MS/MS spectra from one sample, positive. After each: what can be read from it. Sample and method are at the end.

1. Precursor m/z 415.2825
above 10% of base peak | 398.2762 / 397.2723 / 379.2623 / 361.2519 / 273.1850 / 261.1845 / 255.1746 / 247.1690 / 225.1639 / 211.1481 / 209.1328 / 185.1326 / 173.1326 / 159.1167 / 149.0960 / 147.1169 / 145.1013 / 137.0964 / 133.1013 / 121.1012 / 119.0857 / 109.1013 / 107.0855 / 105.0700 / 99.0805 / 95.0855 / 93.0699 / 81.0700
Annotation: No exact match. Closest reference: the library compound, CC(CCC(=O)O)C1CCC2C3C(=O)CC4CC(=O)CCC4(C)C3CCC12C ([M+H-H2O]+ 371.2581), shifted by +44.0262 (+C2H4O). That gives C26H39O4+. Treat the relationship as a lead only. Retention time: 255 s.
Fragment ions: 105.0700 C8H9+; 107.0855 C8H11+; 109.1013 C8H13+; 119.0857 C9H11+; 121.1012 C9H13+; 133.1013 C10H13+; 145.1013 C11H13+; 147.1169 C11H15+; 149.0960 C10H13O+; 159.1167 C12H15+; 173.1326 C13H17+; 185.1326 C14H17+; 209.1328 C16H17+; 211.1481 C16H19+; 225.1639 C17H21+; 255.1746 C18H23O+; 261.1845 C17H25O2+; 273.1850 C18H25O2+; 361.2519 C26H33O+; 379.2623 C26H35O2+; 397.2723 C26H37O3+

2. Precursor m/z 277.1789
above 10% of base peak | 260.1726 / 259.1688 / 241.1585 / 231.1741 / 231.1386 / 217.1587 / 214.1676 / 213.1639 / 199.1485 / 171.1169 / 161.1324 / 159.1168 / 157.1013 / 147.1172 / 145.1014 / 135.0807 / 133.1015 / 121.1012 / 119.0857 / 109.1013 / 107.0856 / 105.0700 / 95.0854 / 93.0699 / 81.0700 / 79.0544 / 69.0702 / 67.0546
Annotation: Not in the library, but it fragments like parthenolide (C=C1C(=O)OC2C1CCC(C)=CCCC1(C)OC21) offset by +28.0313 = +C2H4. Ion C17H25O3+, neutral C17H24O3. The scaffold is a hypothesis. Retention time: 209 s.
Fragment ions: 67.0546 C5H7+; 69.0702 C5H9+; 79.0544 C6H7+; 81.0700 C6H9+; 93.0699 C7H9+; 95.0854 C7H11+; 105.0700 C8H9+; 107.0856 C8H11+; 109.1013 C8H13+; 119.0857 C9H11+; 121.1012 C9H13+; 133.1015 C10H13+; 145.1014 C11H13+; 147.1172 C11H15+; 157.1013 C12H13+; 159.1168 C12H15+; 161.1324 C12H17+; 171.1169 C13H15+; 199.1485 C15H19+; 213.1639 C16H21+; 217.1587 C15H21O+; 231.1386 C15H19O2+; 231.1741 C16H23O+; 241.1585 C17H21O+; 259.1688 C17H23O2+

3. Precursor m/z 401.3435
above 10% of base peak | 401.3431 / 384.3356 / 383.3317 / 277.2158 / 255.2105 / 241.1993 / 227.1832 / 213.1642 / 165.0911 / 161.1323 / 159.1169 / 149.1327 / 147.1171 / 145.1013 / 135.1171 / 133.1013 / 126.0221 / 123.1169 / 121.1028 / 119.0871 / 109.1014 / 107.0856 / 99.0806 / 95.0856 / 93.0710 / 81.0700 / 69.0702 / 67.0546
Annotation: Level 3: C27H48O4 | [M+H-2H2O]+ | 5beta-Cholestane-3alpha,7alpha,12alpha,26-tetrol or isomer | CC(CO)CCCC(C)C1CCC2C3C(O)CC4CC(O)CCC4(C)C3CC(O)C12C. Retention time: 278 s.
Fragment ions: 95.0856 C7H11+; 107.0856 C8H11+; 109.1014 C8H13+; 123.1169 C9H15+; 133.1013 C10H13+; 135.1171 C10H15+; 145.1013 C11H13+; 147.1171 C11H15+; 149.1327 C11H17+; 159.1169 C12H15+; 161.1323 C12H17+; 213.1642 C16H21+; 255.2105 C19H27+; 383.3317 C27H43O+; 401.3431 precursor

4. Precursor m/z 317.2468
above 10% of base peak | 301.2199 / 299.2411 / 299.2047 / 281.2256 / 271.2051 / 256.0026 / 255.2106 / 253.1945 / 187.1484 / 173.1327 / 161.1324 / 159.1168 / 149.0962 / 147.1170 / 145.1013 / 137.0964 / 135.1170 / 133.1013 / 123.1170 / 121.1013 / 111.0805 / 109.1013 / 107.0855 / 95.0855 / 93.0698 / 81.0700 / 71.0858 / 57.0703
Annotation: No annotation. Retention time: 313 s.

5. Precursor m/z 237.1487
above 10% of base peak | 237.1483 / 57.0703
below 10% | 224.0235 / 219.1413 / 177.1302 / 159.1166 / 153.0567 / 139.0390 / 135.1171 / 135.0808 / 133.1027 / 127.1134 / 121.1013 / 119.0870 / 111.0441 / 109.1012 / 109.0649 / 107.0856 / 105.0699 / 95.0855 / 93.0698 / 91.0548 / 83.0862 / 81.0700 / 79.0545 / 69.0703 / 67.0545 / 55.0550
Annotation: Ion formula C14H21O3+; adduct and structure open. Retention time: 266 s.
Fragment ions: 55.0550 C4H7+; 57.0703 C4H9+; 67.0545 C5H7+; 69.0703 C5H9+; 79.0545 C6H7+; 81.0700 C6H9+; 83.0862 C6H11+; 91.0548 C7H7+; 93.0698 C7H9+; 95.0855 C7H11+; 105.0699 C8H9+; 107.0856 C8H11+; 109.0649 C7H9O+; 109.1012 C8H13+; 111.0441 C6H7O2+; 121.1013 C9H13+; 135.0808 C9H11O+; 135.1171 C10H15+; 139.0390 C7H7O3+; 159.1166 C12H15+; 237.1483 precursor

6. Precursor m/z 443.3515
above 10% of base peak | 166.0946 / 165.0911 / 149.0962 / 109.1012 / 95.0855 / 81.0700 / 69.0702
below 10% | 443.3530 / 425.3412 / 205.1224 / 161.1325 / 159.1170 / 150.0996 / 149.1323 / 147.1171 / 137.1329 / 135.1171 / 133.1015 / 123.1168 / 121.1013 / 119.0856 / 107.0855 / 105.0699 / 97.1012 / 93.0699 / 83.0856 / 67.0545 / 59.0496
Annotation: Level 3: related to the [M+H]+ ion of 11-oxo-alpha-amyrin, CC1CCC2(C)CCC3(C)C(=CC(=O)C4C5(C)CCC(O)C(C)(C)C5CCC43C)C2C1C, with +O -CH2 (+1.9793 Da). Likely C29H46O3, observed as [M+H]+. Treat the relationship as a lead only. Retention time: 321 s.
Fragment ions: 59.0496 C3H7O+; 67.0545 C5H7+; 69.0702 C5H9+; 81.0700 C6H9+; 83.0856 C6H11+; 93.0699 C7H9+; 95.0855 C7H11+; 105.0699 C8H9+; 107.0855 C8H11+; 109.1012 C8H13+; 119.0856 C9H11+; 121.1013 C9H13+; 123.1168 C9H15+; 133.1015 C10H13+; 135.1171 C10H15+; 137.1329 C10H17+; 147.1171 C11H15+; 149.0962 C10H13O+; 149.1323 C11H17+; 159.1170 C12H15+; 161.1325 C12H17+; 165.0911 C10H13O2+; 443.3530 precursor

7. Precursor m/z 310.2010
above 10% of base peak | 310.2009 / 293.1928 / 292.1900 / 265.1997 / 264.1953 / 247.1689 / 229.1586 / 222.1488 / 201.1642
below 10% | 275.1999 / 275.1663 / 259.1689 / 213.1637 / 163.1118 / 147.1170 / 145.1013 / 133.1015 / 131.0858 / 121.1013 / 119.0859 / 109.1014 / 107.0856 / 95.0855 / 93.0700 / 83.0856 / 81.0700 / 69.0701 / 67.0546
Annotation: Ion formula C17H28NO4+; adduct and structure open. Retention time: 216 s.
Fragment ions: 67.0546 C5H7+; 69.0701 C5H9+; 81.0700 C6H9+; 83.0856 C6H11+; 93.0700 C7H9+; 95.0855 C7H11+; 107.0856 C8H11+; 109.1014 C8H13+; 119.0859 C9H11+; 121.1013 C9H13+; 131.0858 C10H11+; 133.1015 C10H13+; 145.1013 C11H13+; 147.1170 C11H15+; 163.1118 C11H15O+; 201.1642 C15H21+; 213.1637 C16H21+; 222.1488 C13H20NO2+; 229.1586 C16H21O+; 247.1689 C16H23O2+; 264.1953 C16H26NO2+; 292.1900 C17H26NO3+; 310.2009 precursor

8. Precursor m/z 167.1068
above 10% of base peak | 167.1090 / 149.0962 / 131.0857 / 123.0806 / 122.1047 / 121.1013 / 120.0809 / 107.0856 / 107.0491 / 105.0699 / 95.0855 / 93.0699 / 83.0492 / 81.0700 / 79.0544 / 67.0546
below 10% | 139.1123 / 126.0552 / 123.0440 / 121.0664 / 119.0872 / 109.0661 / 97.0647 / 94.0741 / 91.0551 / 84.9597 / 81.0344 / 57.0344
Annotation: Level 4: C10H15O2+. Retention time: 185 s.
Fragment ions: 57.0344 C3H5O+; 67.0546 C5H7+; 79.0544 C6H7+; 81.0344 C5H5O+; 81.0700 C6H9+; 83.0492 C5H7O+; 91.0551 C7H7+; 93.0699 C7H9+; 95.0855 C7H11+; 97.0647 C6H9O+; 105.0699 C8H9+; 107.0491 C7H7O+; 107.0856 C8H11+; 121.1013 C9H13+; 123.0440 C7H7O2+; 123.0806 C8H11O+; 131.0857 C10H11+; 139.1123 C9H15O+; 149.0962 C10H13O+

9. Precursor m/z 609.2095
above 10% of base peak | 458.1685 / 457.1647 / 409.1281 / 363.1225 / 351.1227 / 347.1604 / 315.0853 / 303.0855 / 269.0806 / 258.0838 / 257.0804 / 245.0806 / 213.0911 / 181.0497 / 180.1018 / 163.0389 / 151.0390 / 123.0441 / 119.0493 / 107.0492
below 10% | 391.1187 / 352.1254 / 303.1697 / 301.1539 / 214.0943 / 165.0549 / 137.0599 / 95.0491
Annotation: C36H33O9+; most likely C36H32O9 as [M+H]+. No structure assigned. Retention time: 250 s.
Fragment ions: 95.0491 C6H7O+; 107.0492 C7H7O+; 119.0493 C8H7O+; 123.0441 C7H7O2+; 137.0599 C8H9O2+; 151.0390 C8H7O3+; 163.0389 C9H7O3+; 165.0549 C9H9O3+; 181.0497 C9H9O4+; 213.0911 C14H13O2+; 245.0806 C14H13O4+; 257.0804 C15H13O4+; 269.0806 C16H13O4+; 303.0855 C16H15O6+; 315.0853 C17H15O6+; 351.1227 C21H19O5+; 363.1225 C22H19O5+; 391.1187 C23H19O6+; 409.1281 C23H21O7+; 457.1647 C28H25O6+

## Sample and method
Sample origin: Mus musculus
Instrument: Q-Exactive
Preparation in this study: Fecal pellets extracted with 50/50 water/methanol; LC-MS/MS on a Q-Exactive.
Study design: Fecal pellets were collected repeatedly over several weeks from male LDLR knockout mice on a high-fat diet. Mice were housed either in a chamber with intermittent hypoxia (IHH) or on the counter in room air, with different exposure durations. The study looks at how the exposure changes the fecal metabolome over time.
Treatment: intermittent hypoxia (IHH)
Material: feces
Medium: high-fat diet
Cage: 2
Latitude and longitude as deposited: 32.84 N, 117.26 W
Dose: 8 weeks
Extract: 50/50 water/methanol
Genotype: LDLR knockout
Setting: In chamber
Time: collection 10
Title: Mouse Fecal Metabolites
Keywords: Mouse, Fecal, Feces
MassIVE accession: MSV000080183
